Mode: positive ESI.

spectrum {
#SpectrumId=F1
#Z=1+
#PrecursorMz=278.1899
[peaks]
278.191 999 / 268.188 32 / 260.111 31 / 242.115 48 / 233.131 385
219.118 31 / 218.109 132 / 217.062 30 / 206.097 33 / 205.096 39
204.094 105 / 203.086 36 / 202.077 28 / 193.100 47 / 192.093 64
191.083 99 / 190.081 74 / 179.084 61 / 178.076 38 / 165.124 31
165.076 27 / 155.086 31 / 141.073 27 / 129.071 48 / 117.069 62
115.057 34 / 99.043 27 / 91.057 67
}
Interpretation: The ion is C20H24N+. RT = 265 s.
Peak assignments: 278.191 precursor; 233.131 C18H17+ (C2H7N lost); 219.118 C17H15+ (C3H9N lost); 193.100 C15H13+ (C5H11N lost); 179.084 C14H11+ (C6H13N lost); 155.086 C12H11+ (C8H13N lost); 117.069 C9H9+ (C11H15N lost)

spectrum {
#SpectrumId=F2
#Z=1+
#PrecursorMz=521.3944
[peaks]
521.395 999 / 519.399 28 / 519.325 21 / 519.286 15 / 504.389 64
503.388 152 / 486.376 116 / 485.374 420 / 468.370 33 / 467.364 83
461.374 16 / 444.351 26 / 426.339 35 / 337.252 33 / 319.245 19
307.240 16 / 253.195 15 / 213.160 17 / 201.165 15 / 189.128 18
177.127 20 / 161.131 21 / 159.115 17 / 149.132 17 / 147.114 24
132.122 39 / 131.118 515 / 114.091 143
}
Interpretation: C30H53N2O5+; most likely C30H52N2O5 as [M+H]+. No structure assigned. Likely class: Steroids and steroid derivatives. RT = 261 s.
Peak assignments: 521.395 precursor; 503.388 C30H51N2O4+ (H2O lost); 485.374 C30H49N2O3+ (2 H2O lost); 467.364 C30H47N2O2+ (3 H2O lost); 444.351 C28H46NO3+ (C2H7NO2 lost); 426.339 C28H44NO2+ (C2H9NO3 lost); 131.118 C6H15N2O+; 114.091 C6H12NO+

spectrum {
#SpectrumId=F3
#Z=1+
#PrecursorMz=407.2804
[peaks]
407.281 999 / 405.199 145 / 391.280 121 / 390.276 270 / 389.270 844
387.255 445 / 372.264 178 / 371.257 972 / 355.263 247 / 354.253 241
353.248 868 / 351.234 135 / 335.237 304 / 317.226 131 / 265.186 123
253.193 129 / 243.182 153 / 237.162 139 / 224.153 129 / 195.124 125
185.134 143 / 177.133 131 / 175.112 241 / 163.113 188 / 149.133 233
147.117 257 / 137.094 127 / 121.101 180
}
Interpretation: The ion is C24H39O5+. RT = 269 s.
Peak assignments: 407.281 precursor; 389.270 C24H37O4+ (H2O lost); 371.257 C24H35O3+ (2 H2O lost); 353.248 C24H33O2+ (3 H2O lost); 335.237 C24H31O+ (H8O4 lost); 317.226 C24H29+ (H10O5 lost); 195.124 C8H19O5+; 185.134 C14H17+; 175.112 C12H15O+; 163.113 C11H15O+; 149.133 C11H17+; 147.117 C11H15+; 121.101 C9H13+

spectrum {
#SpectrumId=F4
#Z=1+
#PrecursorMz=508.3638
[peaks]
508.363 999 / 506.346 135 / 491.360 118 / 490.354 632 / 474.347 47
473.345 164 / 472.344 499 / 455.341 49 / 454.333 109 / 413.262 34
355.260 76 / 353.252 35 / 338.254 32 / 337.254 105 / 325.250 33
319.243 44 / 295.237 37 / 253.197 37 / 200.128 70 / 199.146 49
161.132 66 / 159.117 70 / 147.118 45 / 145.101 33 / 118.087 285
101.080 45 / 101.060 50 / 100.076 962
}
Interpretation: C29H50NO6+; most likely C29H49NO6 as [M+H]+. No structure assigned. Likely class: Steroids and steroid derivatives. RT = 274 s.
Peak assignments: 508.363 precursor; 490.354 C29H48NO5+ (H2O lost); 472.344 C29H46NO4+ (2 H2O lost); 454.333 C29H44NO3+ (3 H2O lost); 200.128 C10H18NO3+; 161.132 C12H17+; 159.117 C12H15+; 147.118 C11H15+; 118.087 C5H12NO2+; 101.060 C5H9O2+; 100.076 C5H10NO+

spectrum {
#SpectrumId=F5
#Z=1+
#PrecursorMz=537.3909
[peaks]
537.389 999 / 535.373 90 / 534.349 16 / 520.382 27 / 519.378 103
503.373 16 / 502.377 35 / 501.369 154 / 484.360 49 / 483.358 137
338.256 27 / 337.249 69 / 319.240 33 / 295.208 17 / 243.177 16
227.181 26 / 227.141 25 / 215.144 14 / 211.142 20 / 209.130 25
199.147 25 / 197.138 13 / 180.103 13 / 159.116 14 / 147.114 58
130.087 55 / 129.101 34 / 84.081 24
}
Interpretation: C30H52N2O6, [M+H]+: Lys-CA or an isomer (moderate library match). CC(CCC(=O)NC(CCCCN)C(=O)O)C1CCC2C3C(O)CC4CC(O)CCC4(C)C3CC(O)C12C. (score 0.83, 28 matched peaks). RT = 241 s.
Peak assignments: 537.389 precursor; 519.378 C30H51N2O5+ (H2O lost); 501.369 C30H49N2O4+ (2 H2O lost); 483.358 C30H47N2O3+ (3 H2O lost); 337.249 C19H33N2O3+; 319.240 C19H31N2O2+; 295.208 C21H27O+; 227.181 C17H23+; 227.141 C16H19O+; 209.130 C11H17N2O2+; 199.147 C15H19+; 159.116 C12H15+; 147.114 C6H15N2O2+; 130.087 C6H12NO2+; 129.101 C6H13N2O+; 84.081 C5H10N+

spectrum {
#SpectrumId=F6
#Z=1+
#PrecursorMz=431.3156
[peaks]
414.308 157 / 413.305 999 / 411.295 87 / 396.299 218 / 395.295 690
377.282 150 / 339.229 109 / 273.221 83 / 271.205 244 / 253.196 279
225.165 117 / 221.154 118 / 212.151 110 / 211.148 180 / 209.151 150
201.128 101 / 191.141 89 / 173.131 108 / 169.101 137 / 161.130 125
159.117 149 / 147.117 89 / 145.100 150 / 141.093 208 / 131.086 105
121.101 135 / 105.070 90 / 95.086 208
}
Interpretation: The ion is C27H43O4+. Likely class: Steroids and steroid derivatives. RT = 250 s.
Peak assignments: 413.305 C27H41O3+ (H2O lost); 395.295 C27H39O2+ (2 H2O lost); 377.282 C27H37O+ (3 H2O lost); 273.221 C19H29O+ (C8H14O3 lost); 271.205 C19H27O+ (C8H16O3 lost); 253.196 C19H25+ (C8H18O4 lost); 225.165 C17H21+; 221.154 C14H21O2+; 211.148 C16H19+; 201.128 C14H17O+; 169.101 C13H13+; 159.117 C12H15+; 147.117 C11H15+; 145.100 C11H13+; 131.086 C10H11+; 121.101 C9H13+; 105.070 C8H9+; 95.086 C7H11+

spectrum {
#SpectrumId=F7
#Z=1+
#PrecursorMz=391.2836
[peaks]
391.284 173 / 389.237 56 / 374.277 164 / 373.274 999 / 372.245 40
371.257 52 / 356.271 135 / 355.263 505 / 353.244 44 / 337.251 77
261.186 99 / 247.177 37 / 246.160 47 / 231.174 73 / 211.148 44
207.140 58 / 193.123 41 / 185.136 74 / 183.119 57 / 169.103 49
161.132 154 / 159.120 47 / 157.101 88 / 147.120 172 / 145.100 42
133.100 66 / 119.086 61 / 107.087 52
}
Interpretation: The ion is C24H39O4+. Likely class: Steroids and steroid derivatives. RT = 272 s.
Peak assignments: 391.284 precursor; 373.274 C24H37O3+ (H2O lost); 355.263 C24H35O2+ (2 H2O lost); 337.251 C24H33O+ (3 H2O lost); 261.186 C17H25O2+ (C7H14O2 lost); 231.174 C16H23O+ (C8H16O3 lost); 211.148 C16H19+ (C8H20O4 lost); 193.123 C12H17O2+ (C12H22O2 lost); 161.132 C12H17+; 157.101 C12H13+; 133.100 C10H13+; 119.086 C9H11+; 107.087 C8H11+

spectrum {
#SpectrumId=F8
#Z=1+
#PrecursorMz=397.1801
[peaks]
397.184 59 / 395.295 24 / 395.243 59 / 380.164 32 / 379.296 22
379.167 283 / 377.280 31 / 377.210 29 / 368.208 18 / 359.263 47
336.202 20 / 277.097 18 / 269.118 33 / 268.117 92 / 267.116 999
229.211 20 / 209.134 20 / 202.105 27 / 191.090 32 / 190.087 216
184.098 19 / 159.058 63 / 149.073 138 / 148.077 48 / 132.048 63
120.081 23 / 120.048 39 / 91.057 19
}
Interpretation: C19H29N2O5S+; most likely C19H28N2O5S as [M+H]+. No structure assigned. RT = 223 s.
Possible structures for C19H28N2O5S [M+H]+ (probability): CC(C)(CO)C(O)C(=O)NCCC(=O)NCCSC(=O)Cc1ccccc1 (in silico) 22%; not listed 78%
Peak assignments: 379.167 C19H27N2O4S+ (H2O lost); 267.116 C13H19N2O2S+ (C6H10O3 lost); 190.087 C11H12NO2+; 159.058 C6H11N2OS+; 132.048 C5H10NOS+

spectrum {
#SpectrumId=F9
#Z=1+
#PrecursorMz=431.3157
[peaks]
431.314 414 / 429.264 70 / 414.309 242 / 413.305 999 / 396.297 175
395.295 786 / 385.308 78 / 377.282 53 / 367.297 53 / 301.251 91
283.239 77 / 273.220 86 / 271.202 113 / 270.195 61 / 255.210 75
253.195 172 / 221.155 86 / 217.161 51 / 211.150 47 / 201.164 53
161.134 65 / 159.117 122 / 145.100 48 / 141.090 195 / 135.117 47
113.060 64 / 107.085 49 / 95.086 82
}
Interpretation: The ion is C27H43O4+. Likely class: Steroids and steroid derivatives. RT = 253 s.
Peak assignments: 431.314 precursor; 413.305 C27H41O3+ (H2O lost); 395.295 C27H39O2+ (2 H2O lost); 385.308 C26H41O2+ (CH2O2 lost); 377.282 C27H37O+ (3 H2O lost); 367.297 C26H39O+ (CH2O2 + H2O lost); 301.251 C21H33O+ (C6H10O3 lost); 273.220 C19H29O+ (C8H14O3 lost); 255.210 C19H27+ (C8H16O4 lost); 253.195 C19H25+ (C8H18O4 lost); 221.155 C14H21O2+; 201.164 C15H21+; 161.134 C12H17+; 159.117 C12H15+; 145.100 C11H13+; 141.090 C8H13O2+; 135.117 C10H15+; 113.060 C6H9O2+; 107.085 C8H11+; 95.086 C7H11+

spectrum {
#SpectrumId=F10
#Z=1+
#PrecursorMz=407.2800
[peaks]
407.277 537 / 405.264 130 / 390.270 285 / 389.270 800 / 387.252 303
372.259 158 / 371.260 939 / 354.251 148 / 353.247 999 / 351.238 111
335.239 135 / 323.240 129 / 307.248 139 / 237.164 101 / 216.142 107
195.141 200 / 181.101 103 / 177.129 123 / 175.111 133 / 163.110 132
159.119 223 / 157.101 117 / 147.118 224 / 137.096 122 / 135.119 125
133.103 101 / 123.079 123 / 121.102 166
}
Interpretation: The ion is C24H39O5+. Likely class: Steroids and steroid derivatives. RT = 268 s.
Peak assignments: 407.277 precursor; 389.270 C24H37O4+ (H2O lost); 371.260 C24H35O3+ (2 H2O lost); 353.247 C24H33O2+ (3 H2O lost); 335.239 C24H31O+ (H8O4 lost); 307.248 C16H35O5+ (C8H4 lost); 181.101 C14H13+; 177.129 C12H17O+; 175.111 C12H15O+; 163.110 C11H15O+; 157.101 C12H13+; 147.118 C11H15+; 137.096 C9H13O+; 121.102 C9H13+

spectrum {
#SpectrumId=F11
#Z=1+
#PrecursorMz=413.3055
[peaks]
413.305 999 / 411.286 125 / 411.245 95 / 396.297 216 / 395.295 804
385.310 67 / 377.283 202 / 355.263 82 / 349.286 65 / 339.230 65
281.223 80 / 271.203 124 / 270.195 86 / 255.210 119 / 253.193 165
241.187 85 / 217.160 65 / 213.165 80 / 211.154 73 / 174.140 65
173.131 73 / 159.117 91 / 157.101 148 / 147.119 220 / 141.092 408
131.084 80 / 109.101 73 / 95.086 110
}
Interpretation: The ion is C27H41O3+. Likely class: Steroids and steroid derivatives. RT = 254 s.
Peak assignments: 413.305 precursor; 395.295 C27H39O2+ (H2O lost); 385.310 C26H41O2+ (CO lost); 377.283 C27H37O+ (2 H2O lost); 355.263 C24H35O2+ (C3H6O lost); 349.286 C26H37+ (CH2O2 + H2O lost); 339.230 C23H31O2+ (C4H10O lost); 255.210 C19H27+ (C8H14O3 lost); 217.160 C15H21O+ (C12H20O2 lost); 213.165 C16H21+; 173.131 C13H17+; 159.117 C12H15+; 157.101 C12H13+; 109.101 C8H13+; 95.086 C7H11+

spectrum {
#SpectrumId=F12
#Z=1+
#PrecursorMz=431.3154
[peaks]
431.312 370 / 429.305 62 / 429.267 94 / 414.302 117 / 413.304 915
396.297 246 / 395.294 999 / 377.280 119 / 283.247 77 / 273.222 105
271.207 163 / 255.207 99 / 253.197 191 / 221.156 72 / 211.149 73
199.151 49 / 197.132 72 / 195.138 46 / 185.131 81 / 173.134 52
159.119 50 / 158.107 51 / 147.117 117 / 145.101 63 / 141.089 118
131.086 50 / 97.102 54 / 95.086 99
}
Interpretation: The ion is C27H43O4+. Likely class: Steroids and steroid derivatives. RT = 252 s.
Peak assignments: 431.312 precursor; 413.304 C27H41O3+ (H2O lost); 395.294 C27H39O2+ (2 H2O lost); 273.222 C19H29O+ (C8H14O3 lost); 271.207 C19H27O+ (C8H16O3 lost); 211.149 C16H19+; 197.132 C15H17+; 195.138 C12H19O2+; 185.131 C14H17+; 173.134 C13H17+; 147.117 C11H15+; 145.101 C11H13+; 131.086 C10H11+; 97.102 C7H13+; 95.086 C7H11+

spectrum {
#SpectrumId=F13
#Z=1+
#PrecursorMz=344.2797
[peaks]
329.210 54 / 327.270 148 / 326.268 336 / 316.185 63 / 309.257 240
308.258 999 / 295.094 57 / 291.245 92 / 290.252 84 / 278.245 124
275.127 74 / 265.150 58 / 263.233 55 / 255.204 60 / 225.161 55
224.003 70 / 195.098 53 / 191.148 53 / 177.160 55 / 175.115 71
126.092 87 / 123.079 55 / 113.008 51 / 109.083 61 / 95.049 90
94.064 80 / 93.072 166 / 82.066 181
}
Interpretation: The ion is C19H38NO4+. RT = 226 s.
Peak assignments: 326.268 C19H36NO3+ (H2O lost); 308.258 C19H34NO2+ (2 H2O lost); 126.092 C7H12NO+; 123.079 C8H11O+; 95.049 C6H7O+; 94.064 C6H8N+; 82.066 C5H8N+

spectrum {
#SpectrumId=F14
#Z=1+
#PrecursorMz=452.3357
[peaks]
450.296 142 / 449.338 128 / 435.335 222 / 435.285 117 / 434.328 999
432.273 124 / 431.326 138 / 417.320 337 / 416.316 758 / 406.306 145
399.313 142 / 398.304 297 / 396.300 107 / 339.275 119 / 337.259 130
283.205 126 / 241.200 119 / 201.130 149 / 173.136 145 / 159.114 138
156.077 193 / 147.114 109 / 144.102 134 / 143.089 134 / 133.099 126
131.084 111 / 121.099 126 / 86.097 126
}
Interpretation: The ion is C26H46NO5+. Likely class: Steroids and steroid derivatives. RT = 245 s.
Peak assignments: 434.328 C26H44NO4+ (H2O lost); 416.316 C26H42NO3+ (2 H2O lost); 399.313 C23H43O5+ (C3H3N lost); 398.304 C26H40NO2+ (3 H2O lost); 144.102 C7H14NO2+; 86.097 C5H12N+

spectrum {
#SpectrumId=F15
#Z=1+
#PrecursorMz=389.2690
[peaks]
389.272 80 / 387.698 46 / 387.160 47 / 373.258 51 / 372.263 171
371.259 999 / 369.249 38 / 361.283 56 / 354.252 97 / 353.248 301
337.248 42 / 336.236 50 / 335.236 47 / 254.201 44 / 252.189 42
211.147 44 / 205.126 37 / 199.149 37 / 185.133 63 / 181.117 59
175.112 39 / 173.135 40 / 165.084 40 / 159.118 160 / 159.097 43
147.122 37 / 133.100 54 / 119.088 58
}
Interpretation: The ion is C24H37O4+. Likely class: Steroids and steroid derivatives. RT = 256 s.
Possible structures (probability): 3beta-Hydroxy-11-oxo-5beta-chol-8-en-24-oic Acid, CC(CCC(=O)O)C1CCC2C3=C(C(=O)CC21C)C1(C)CCC(O)CC1CC3 as [M+H]+ 4%; 3,12-Diketocholanic acid, CC(CCC(=O)O)C1CCC2C3CCC4CC(=O)CCC4(C)C3CC(=O)C12C as [M+H]+ 4%; 3beta,7alpha,12alpha-Trihydroxychol-5-en-24-oic Acid, CC(CCC(=O)O)C1CCC2C3C(O)C=C4CC(O)CCC4(C)C3CC(O)C12C as [M+H-H2O]+ 3%; not listed 89%
Peak assignments: 389.272 precursor; 371.259 C24H35O3+ (H2O lost); 353.248 C24H33O2+ (2 H2O lost); 335.236 C24H31O+ (3 H2O lost); 211.147 C16H19+ (C8H18O4 lost); 185.133 C14H17+; 159.118 C12H15+

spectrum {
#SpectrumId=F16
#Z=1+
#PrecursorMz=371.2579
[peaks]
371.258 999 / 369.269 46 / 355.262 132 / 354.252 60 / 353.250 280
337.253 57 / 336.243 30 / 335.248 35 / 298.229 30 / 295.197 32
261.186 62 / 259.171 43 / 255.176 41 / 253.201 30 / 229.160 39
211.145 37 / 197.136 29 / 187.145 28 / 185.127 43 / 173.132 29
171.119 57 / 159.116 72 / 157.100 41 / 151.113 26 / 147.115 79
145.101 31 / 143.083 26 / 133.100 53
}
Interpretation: The ion is C24H35O3+. Likely class: Steroids and steroid derivatives. RT = 255 s.
Peak assignments: 371.258 precursor; 353.250 C24H33O2+ (H2O lost); 261.186 C17H25O2+ (C7H10O lost); 259.171 C17H23O2+ (C7H12O lost); 255.176 C18H23O+ (C6H12O2 lost); 229.160 C16H21O+ (C8H14O2 lost); 173.132 C13H17+ (C11H18O3 lost); 159.116 C12H15+; 157.100 C12H13+; 151.113 C10H15O+; 145.101 C11H13+; 133.100 C10H13+

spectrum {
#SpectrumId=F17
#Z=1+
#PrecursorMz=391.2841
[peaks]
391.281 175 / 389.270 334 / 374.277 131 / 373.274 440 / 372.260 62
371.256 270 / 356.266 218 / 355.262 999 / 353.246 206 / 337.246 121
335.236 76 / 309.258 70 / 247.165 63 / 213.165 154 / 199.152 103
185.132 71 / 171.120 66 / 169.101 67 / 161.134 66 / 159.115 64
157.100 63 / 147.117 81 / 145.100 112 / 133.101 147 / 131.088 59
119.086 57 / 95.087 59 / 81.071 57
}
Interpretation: The ion is C24H39O4+. Likely class: Steroids and steroid derivatives. RT = 264 s.
Peak assignments: 391.281 precursor; 373.274 C24H37O3+ (H2O lost); 355.262 C24H35O2+ (2 H2O lost); 309.258 C23H33+ (CH6O4 lost); 213.165 C16H21+ (C8H18O4 lost); 185.132 C14H17+; 169.101 C13H13+; 157.100 C12H13+; 147.117 C11H15+; 145.100 C11H13+; 133.101 C10H13+; 119.086 C9H11+; 95.087 C7H11+

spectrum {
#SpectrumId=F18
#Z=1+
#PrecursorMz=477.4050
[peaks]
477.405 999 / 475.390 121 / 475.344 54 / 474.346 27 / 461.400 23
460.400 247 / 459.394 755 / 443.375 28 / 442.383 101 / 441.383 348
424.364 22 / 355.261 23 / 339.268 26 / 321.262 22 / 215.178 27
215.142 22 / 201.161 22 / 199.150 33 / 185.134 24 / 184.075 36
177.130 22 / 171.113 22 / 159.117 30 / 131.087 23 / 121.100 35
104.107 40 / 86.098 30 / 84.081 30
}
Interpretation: C29H53N2O3+; most likely C29H52N2O3 as [M+H]+. No structure assigned. Likely class: Steroids and steroid derivatives. RT = 266 s.
Possible structures for C29H52N2O3 [M+H]+ (probability): CC(CCC(=O)NCCCCCN)C1CCC2C3CCC4CC(O)CCC4(C)C3CC(O)C12C (in silico) 11%; not listed 89%
Peak assignments: 477.405 precursor; 459.394 C29H51N2O2+ (H2O lost); 441.383 C29H49N2O+ (2 H2O lost); 184.075 C12H10NO+; 121.100 C9H13+; 104.107 C5H14NO+

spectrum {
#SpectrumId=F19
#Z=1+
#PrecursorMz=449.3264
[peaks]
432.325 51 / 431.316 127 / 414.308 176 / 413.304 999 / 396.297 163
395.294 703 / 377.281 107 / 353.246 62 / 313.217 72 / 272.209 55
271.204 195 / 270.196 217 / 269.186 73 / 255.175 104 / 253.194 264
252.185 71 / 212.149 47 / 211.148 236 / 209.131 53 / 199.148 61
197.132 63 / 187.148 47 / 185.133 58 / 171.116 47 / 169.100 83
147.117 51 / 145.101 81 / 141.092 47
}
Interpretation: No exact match. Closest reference: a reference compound, CC(CCCC(C)C1CCC2C3C(O)CC4CC(O)C(O)CC4(C)C3CC(O)C12C)C(=O)O ([M+H]+ 467.3367), shifted by -18.0106 (-H2O). 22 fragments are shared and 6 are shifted. That gives C27H45O5+. Treat the relationship as a lead only. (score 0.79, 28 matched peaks). RT = 253 s.
Peak assignments: 431.316 C27H43O4+ (H2O lost); 413.304 C27H41O3+ (2 H2O lost); 395.294 C27H39O2+ (3 H2O lost); 353.246 C24H33O2+ (C3H12O3 lost); 271.204 C19H27O+ (C8H18O4 lost); 211.148 C16H19+; 199.148 C15H19+; 197.132 C15H17+; 185.133 C14H17+; 171.116 C13H15+; 169.100 C13H13+; 147.117 C11H15+; 145.101 C11H13+

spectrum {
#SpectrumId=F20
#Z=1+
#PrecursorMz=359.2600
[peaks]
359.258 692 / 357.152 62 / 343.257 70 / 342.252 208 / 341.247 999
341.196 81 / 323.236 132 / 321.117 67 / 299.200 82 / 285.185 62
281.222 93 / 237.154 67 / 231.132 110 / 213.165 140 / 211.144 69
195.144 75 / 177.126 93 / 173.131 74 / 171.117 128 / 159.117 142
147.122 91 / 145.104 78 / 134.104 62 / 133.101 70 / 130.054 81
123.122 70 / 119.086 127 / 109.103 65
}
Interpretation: The ion is C23H35O3+. RT = 237 s.
Peak assignments: 359.258 precursor; 341.247 C23H33O2+ (H2O lost); 323.236 C23H31O+ (2 H2O lost); 299.200 C20H27O2+ (C3H8O lost); 285.185 C19H25O2+ (C4H10O lost); 213.165 C16H21+ (C7H14O3 lost); 177.126 C12H17O+ (C11H18O2 lost); 171.117 C13H15+ (C10H20O3 lost); 159.117 C12H15+; 133.101 C10H13+; 119.086 C9H11+

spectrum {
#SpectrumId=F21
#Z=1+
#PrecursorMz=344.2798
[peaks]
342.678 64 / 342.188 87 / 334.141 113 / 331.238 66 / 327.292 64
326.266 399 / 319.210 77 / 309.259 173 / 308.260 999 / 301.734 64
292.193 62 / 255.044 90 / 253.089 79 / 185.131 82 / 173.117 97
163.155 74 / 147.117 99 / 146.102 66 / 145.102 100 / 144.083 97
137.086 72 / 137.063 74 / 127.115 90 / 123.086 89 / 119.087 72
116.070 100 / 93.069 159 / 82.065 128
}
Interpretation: The ion is C19H38NO4+. RT = 227 s.
Peak assignments: 308.260 C19H34NO2+ (2 H2O lost); 185.131 C14H17+ (C5H21NO4 lost); 173.117 C9H17O3+ (C10H21NO lost); 147.117 C11H15+ (C8H23NO4 lost); 145.102 C11H13+ (C8H25NO4 lost); 119.087 C9H11+; 116.070 C5H10NO2+; 93.069 C7H9+; 82.065 C5H8N+

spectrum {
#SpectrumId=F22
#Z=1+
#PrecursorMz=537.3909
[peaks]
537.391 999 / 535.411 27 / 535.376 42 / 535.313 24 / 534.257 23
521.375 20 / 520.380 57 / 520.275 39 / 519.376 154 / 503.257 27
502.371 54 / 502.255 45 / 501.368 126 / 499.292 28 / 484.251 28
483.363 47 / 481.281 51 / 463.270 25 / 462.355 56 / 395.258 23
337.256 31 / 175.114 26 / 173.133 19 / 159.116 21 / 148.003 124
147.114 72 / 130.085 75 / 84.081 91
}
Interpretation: The ion is C30H53N2O6+. Likely class: Steroids and steroid derivatives. RT = 222 s.
Peak assignments: 537.391 precursor; 519.376 C30H51N2O5+ (H2O lost); 501.368 C30H49N2O4+ (2 H2O lost); 462.355 C28H48NO4+ (C2H5NO2 lost); 337.256 C17H37O6+; 173.133 C13H17+; 159.116 C12H15+; 147.114 C6H15N2O2+; 84.081 C5H10N+

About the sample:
Sample origin: Mus musculus
MS platform: maXis
Material: cecum
Treatment: Streptococcus with PIC
Data set: CalTech murine model autism study
Tags: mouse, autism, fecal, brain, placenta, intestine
